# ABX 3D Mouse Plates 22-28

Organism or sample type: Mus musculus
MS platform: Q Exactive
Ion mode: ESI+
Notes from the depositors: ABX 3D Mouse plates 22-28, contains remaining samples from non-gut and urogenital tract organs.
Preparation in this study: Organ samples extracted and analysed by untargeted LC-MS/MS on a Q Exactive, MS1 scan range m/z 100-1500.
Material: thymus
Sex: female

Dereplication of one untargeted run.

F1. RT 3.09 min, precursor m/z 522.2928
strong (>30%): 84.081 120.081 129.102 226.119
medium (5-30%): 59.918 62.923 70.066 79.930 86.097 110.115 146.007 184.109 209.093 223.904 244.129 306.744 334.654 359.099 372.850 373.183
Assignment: Main product ions: 226.119 C10H16N3O3+, 129.102 C6H13N2O+, 120.081 C8H10N+, 84.081 C5H10N+. Likely formula C25H39N5O7 ([M+H]+, ion C25H40N5O7+). Likely class: Polypeptides.
Candidates for C25H39N5O7 [M+H]+, with the chance of each: CC(C)CC(NC(=O)C(Cc1ccccc1)NC(=O)C(CCCCN)NC(=O)C(N)CC(=O)O)C(=O)O (in silico) (0.05); CCC(C)C(NC(=O)C(Cc1ccccc1)NC(=O)C(CCCCN)NC(=O)C(N)CC(=O)O)C(=O)O (in silico) (0.05); other (0.90)

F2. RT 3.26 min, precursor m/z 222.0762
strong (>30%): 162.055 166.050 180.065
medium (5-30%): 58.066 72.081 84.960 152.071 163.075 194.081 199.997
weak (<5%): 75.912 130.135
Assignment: Best ion formula, uncertain: C11H12NO4+.

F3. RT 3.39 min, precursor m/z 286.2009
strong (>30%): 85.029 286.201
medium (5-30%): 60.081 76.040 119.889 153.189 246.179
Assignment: Fragments: 85.029 C4H5O2+, 76.040 C2H6NO2+, 60.081 C3H10N+. Composition C15H28NO4+; not identified further. Likely class: Fatty Acyls.

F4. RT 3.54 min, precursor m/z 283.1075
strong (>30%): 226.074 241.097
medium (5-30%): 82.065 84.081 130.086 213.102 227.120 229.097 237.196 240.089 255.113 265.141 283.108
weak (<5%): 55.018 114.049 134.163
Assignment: Best ion formula, uncertain: C16H15N2O3+.
Candidates for C16H16N2O4 [M+H-H2O]+, with the chance of each: COc1cccc2c1[nH]c1c(CCC(=O)O)ncc(OC)c12 (in silico) (0.16); other (0.84)

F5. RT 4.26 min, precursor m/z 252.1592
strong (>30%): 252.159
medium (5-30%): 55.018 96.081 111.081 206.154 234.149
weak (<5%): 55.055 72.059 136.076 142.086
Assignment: Likely formula C14H21NO3 ([M+H]+, ion C14H22NO3+).

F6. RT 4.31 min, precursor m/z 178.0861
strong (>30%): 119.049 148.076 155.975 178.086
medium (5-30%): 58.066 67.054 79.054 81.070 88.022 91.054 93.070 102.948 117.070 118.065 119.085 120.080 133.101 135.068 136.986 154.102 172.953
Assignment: Composition C10H12NO2+; not identified further.

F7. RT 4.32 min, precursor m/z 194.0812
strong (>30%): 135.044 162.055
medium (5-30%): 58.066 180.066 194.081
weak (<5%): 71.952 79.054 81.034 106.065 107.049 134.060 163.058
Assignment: Fragments: 162.055 C9H8NO2+, 135.044 C8H7O2+. Likely formula C10H11NO3 ([M+H]+, ion C10H12NO3+).

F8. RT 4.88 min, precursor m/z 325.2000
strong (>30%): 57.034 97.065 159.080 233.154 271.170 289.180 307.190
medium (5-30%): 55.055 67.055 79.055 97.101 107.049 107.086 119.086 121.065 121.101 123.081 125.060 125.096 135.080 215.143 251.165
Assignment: Best ion formula, uncertain: C18H29O5+. This ion alone may not settle the call.

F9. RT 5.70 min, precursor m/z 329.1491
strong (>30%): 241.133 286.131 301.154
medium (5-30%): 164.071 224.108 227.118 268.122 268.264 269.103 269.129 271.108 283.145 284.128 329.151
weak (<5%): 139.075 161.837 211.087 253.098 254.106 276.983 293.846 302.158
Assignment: Likely formula C18H20N2O4 ([M+H]+, ion C18H21N2O4+).
Candidates for C18H20N2O4 [M+H]+, with the chance of each: C=CC1=C(C)C(=Cc2[nH]c(C=O)c(CCC(=O)OC)c2C)NC1=O (0.07); C=CC1=C(C)C(=O)NC1=Cc1[nH]c(C=O)c(CCC(=O)OC)c1C (0.06); CCC1=C(C)C(=O)n2c1cc1c(C)c(CCC(=O)O)c(C)n1c2=O (0.04); CCC1=C(C)C(=O)n2c1cc1c(C)c(CC(=O)OC)c(C)n1c2=O (0.03); CCC1=C2CCc3c([nH]c(C=O)c3CCC(=O)OC)C=C2NC1=O (0.03); other (0.77)

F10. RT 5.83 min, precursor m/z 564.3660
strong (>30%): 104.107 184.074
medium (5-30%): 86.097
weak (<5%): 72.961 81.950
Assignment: [M+H]+ of PC 20:1, C28H54NO8P.

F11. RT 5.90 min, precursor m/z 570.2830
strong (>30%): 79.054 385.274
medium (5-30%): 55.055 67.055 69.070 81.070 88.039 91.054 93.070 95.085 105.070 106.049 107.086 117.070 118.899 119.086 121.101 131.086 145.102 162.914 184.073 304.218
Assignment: Composition C28H45NO9P+; not identified further.

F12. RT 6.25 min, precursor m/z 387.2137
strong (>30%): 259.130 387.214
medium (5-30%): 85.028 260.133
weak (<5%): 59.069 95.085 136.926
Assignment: Peaks explained: 259.130 C14H20NaO3+, 95.085 C7H11+, 85.028 C4H5O2+. Likely formula C21H32O5 ([M+Na]+, ion C21H32NaO5+).

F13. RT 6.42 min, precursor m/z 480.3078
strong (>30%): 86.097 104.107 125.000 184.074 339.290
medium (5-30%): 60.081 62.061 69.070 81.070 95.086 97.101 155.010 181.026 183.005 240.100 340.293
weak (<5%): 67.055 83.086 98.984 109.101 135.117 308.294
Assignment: Composition C23H47NO7P+; not identified further.

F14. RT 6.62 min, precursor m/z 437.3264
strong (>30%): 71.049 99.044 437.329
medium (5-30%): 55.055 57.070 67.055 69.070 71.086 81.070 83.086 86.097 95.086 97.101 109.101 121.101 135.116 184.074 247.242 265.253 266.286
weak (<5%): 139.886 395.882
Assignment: Main product ions: 99.044 C5H7O2+, 71.049 C4H7O+. Best ion formula, uncertain: C26H45O5+.

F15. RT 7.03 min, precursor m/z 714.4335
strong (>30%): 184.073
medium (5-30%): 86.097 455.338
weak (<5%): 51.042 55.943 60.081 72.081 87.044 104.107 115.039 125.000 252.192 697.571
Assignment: Not annotated.

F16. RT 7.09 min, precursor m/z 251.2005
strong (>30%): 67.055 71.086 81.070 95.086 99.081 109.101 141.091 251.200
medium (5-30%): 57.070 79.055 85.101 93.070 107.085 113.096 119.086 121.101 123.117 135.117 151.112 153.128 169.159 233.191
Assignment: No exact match. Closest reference: FA 18:2;O ([M+H-H2O]+ 279.2319), shifted by -28.0313 (-C2H4). Ion formula C16H27O2+. The link is tentative.

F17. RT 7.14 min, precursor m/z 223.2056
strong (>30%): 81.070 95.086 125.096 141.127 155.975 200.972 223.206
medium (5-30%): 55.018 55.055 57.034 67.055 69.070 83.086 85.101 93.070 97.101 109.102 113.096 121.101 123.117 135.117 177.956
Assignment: Composition C15H27O+; not identified further.

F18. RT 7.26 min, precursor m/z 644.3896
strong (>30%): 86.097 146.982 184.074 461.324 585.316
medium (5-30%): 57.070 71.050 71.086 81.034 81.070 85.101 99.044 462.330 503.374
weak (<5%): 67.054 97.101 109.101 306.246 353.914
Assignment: Composition C31H60NNaO9P+; not identified further.

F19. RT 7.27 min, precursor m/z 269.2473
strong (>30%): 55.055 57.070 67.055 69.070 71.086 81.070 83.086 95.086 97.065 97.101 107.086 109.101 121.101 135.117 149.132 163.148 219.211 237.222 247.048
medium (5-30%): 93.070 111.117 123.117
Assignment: Composition C17H33O2+; not identified further. Likely class: Fatty Acyls.
Candidates for C17H34O3 [M+H-H2O]+, with the chance of each: methyl 7-hydroxyhexadecanoate, CCCCCCCCCC(O)CCCCCC(=O)OC (0.07); methyl 10-hydroxyhexadecanoate, CCCCCCC(O)CCCCCCCCC(=O)OC (0.07); methyl 8-hydroxyhexadecanoate, CCCCCCCCC(O)CCCCCCC(=O)OC (0.06); methyl 6-hydroxyhexadecanoate, CCCCCCCCCCC(O)CCCCC(=O)OC (0.05); methyl 9-hydroxyhexadecanoate, CCCCCCCC(O)CCCCCCCC(=O)OC (0.03); other (0.72)

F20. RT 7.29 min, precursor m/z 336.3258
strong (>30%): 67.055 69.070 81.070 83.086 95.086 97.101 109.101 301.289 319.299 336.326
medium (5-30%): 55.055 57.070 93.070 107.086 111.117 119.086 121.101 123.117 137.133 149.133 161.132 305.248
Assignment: Composition C22H42NO+; not identified further.

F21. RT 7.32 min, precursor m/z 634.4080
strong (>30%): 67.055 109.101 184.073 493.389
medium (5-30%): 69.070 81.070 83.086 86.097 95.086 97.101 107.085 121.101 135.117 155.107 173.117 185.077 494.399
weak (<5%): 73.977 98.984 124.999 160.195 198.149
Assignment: Assigned ions: 493.389 C30H53O5+, 184.073 C5H15NO4P+, 109.101 C8H13+, 95.086 C7H11+, 81.070 C6H9+, 67.055 C5H7+. Composition C32H61NO9P+; not identified further.

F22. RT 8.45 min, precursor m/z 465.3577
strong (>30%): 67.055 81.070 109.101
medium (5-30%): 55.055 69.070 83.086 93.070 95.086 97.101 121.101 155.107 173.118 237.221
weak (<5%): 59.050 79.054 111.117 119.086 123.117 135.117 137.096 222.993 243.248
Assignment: Assigned ions: 173.118 C9H17O3+, 121.101 C9H13+, 109.101 C8H13+, 95.086 C7H11+, 81.070 C6H9+, 67.055 C5H7+. Formula C28H48O5 ([M+H]+), rings plus double bonds: 5. No structure assigned.

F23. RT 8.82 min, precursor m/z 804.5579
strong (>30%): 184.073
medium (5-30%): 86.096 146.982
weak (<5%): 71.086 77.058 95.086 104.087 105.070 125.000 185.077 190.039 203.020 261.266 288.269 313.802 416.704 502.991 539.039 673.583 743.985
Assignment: Main product ions: 184.073 C5H15NO4P+, 86.096 C5H12N+. [M+H]+ of PC 38:7, C46H78NO8P.

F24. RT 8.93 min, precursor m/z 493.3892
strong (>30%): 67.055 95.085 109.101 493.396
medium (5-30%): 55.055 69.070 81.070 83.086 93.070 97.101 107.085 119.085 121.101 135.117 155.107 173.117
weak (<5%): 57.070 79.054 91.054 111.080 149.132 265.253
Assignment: Composition C30H53O5+; not identified further.

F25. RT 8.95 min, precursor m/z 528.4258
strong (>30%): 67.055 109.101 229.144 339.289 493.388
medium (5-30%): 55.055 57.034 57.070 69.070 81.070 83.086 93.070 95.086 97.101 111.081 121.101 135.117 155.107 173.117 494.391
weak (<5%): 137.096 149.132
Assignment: Main product ions: 229.144 C12H21O4+, 109.101 C8H13+. Composition C30H58NO6+; not identified further.

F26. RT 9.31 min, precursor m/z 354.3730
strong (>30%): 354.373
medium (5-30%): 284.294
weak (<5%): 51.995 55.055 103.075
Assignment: Assigned ions: 284.294 C18H38NO+, 55.055 C4H7+. Likely formula C23H47NO ([M+H]+, ion C23H48NO+).

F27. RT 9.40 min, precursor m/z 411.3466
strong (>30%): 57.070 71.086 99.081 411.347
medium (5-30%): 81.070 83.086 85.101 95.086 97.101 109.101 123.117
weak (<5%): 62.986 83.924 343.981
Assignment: Likely formula C25H48O5 ([M+H-H2O]+, ion C25H47O4+). Likely class: Glycerolipids.

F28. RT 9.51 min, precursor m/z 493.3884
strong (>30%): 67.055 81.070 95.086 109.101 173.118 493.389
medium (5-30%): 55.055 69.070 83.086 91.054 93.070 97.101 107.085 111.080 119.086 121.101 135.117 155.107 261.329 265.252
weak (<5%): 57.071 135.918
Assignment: Composition C30H53O5+; not identified further.
